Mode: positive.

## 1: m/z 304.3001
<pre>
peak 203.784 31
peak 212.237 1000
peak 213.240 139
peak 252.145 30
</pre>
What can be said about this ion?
The ion is C21H38N+. Class: Benzene and substituted derivatives. It comes off at 22.1 min.
Assigned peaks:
212.237 C14H30N+ (C7H8 lost)

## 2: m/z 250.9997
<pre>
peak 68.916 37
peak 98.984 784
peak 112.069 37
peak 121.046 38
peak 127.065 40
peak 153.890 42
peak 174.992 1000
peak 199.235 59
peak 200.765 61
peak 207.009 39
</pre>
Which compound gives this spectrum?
The ion is C6H14Cl2O4P+. May be an in-source fragment. It comes off at 12.3 min.

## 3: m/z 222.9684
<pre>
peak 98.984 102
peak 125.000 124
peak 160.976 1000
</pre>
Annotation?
The ion is C4H10Cl2O4P+. May be an in-source fragment. It comes off at 11.8 min.

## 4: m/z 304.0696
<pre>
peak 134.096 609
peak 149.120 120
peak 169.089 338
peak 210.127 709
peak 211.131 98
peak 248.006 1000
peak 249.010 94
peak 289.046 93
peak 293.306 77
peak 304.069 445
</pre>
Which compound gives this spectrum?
C16H19BrN+; most likely C16H18BrN as [M+H]+. No structure assigned. Class: Benzene and substituted derivatives. It comes off at 28.7 min.
Assigned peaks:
134.096 C9H12N+ (C7H7Br lost)
149.120 C10H15N+•
169.089 C12H11N+•
210.127 C15H16N+ (CH3Br lost)
248.006 C12H11BrN+ (C4H8 lost)
304.069 C16H19BrN+ (precursor)
Structure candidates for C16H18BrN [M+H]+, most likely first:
N-(4-bromophenyl)-4-tert-butylaniline, CC(C)(C)c1ccc(Nc2ccc(Br)cc2)cc1, p=0.10
2-bromo-N-(4-tert-butylphenyl)aniline, CC(C)(C)c1ccc(Nc2ccccc2Br)cc1, p=0.04
other, p=0.86

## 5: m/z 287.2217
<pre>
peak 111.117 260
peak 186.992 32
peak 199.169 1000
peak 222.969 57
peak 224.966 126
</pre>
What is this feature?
C16H31O4+; most likely C16H30O4 as [M+H]+. No structure assigned. It comes off at 26.9 min.
Assigned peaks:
111.117 C8H15+ (C8H16O4 lost)
199.169 C12H23O2+ (C4H8O2 lost)
Structure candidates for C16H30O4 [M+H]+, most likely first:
2,2,4-Trimethyl-1,3-pentadienol diisobutyrate, CC(C)C(=O)OCC(C)(C)C(OC(=O)C(C)C)C(C)C, p=0.19
CCCOC(=O)C(C)(C)CCC(C)(C)C(=O)OCCC (in silico), p=0.04
dipropyl 2-(2-methylpropyl)-2-propan-2-ylpropanedioate, CCCOC(=O)C(CC(C)C)(C(=O)OCCC)C(C)C, p=0.03
other, p=0.74

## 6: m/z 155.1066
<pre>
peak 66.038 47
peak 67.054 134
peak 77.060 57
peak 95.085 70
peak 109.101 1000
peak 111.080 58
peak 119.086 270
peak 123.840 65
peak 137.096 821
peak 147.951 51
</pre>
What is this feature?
The ion is C9H15O2+. It comes off at 4.6 min.
Assigned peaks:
67.054 C5H7+ (C4H8O2 lost)
77.060 C3H9O2+ (C6H6 lost)
95.085 C7H11+ (C2H4O2 lost)
109.101 C8H13+ (CH2O2 lost)
111.080 C7H11O+ (C2H4O lost)
119.086 C9H11+ (2 H2O lost)
137.096 C9H13O+ (H2O lost)

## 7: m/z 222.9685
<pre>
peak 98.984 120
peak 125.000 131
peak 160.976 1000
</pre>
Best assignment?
The ion is C4H10Cl2O4P+. May be an in-source fragment. It comes off at 10.6 min.

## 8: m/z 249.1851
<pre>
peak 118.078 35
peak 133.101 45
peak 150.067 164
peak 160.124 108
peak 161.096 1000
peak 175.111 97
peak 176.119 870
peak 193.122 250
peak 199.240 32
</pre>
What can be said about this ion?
The ion is C16H25O2+. It comes off at 22.6 min.
Assigned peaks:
133.101 C10H13+ (C6H12O2 lost)
150.067 C9H10O2+•
160.124 C12H16+•
161.096 C11H13O+ (C5H12O lost)
175.111 C12H15O+ (C4H10O lost)
176.119 C12H16O+•
193.122 C12H17O2+ (C4H8 lost)

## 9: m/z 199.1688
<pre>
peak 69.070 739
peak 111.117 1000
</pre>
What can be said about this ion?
The ion is C12H23O2+. It comes off at 19.4 min.
Assigned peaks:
69.070 C5H9+ (C7H14O2 lost)
111.117 C8H15+ (C4H8O2 lost)

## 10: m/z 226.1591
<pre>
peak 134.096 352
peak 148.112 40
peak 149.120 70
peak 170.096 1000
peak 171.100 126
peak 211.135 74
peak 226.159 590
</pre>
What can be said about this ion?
The ion is C16H20N+. Class: Benzene and substituted derivatives. It comes off at 26.3 min.
Assigned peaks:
134.096 C9H12N+ (C7H8 lost)
148.112 C10H14N+ (C6H6 lost)
170.096 C12H12N+ (C4H8 lost)
226.159 C16H20N+ (precursor)

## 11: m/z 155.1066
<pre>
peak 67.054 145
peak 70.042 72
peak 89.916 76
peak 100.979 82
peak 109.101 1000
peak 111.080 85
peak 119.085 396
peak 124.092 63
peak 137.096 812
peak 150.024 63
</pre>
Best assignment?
The ion is C9H15O2+. It comes off at 40.6 min.
Assigned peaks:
67.054 C5H7+ (C4H8O2 lost)
109.101 C8H13+ (CH2O2 lost)
111.080 C7H11O+ (C2H4O lost)
119.085 C9H11+ (2 H2O lost)
137.096 C9H13O+ (H2O lost)

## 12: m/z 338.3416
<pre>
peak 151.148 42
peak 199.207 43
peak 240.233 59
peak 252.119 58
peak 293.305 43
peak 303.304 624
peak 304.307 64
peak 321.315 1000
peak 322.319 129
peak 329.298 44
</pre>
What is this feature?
The ion is C22H44NO+. It comes off at 26.8 min.
Assigned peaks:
151.148 C11H19+ (C11H25NO lost)
240.233 C15H30NO+ (C7H14 lost)
303.304 C22H39+ (H2O + NH3 lost)
321.315 C22H41O+ (NH3 lost)

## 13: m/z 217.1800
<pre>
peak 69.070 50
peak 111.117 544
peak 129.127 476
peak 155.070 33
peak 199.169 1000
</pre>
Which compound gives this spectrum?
C12H25O3+; most likely C12H24O3 as [M+H]+. No structure assigned. It comes off at 18.8 min.
Assigned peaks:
69.070 C5H9+ (C7H16O3 lost)
111.117 C8H15+ (C4H10O3 lost)
129.127 C8H17O+ (C4H8O2 lost)
199.169 C12H23O2+ (H2O lost)
Structure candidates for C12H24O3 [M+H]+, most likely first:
CC(C)C(=O)OCC(C)(C)C(O)C(C)C, p=0.10
3-hydroxy-2,4,4-trimethylpentyl 2-methylpropanoate, CC(C)C(=O)OCC(C)C(O)C(C)(C)C, p=0.03
other, p=0.87

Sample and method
Acquired on: LTQ Orbitrap
Run type: blank
Project: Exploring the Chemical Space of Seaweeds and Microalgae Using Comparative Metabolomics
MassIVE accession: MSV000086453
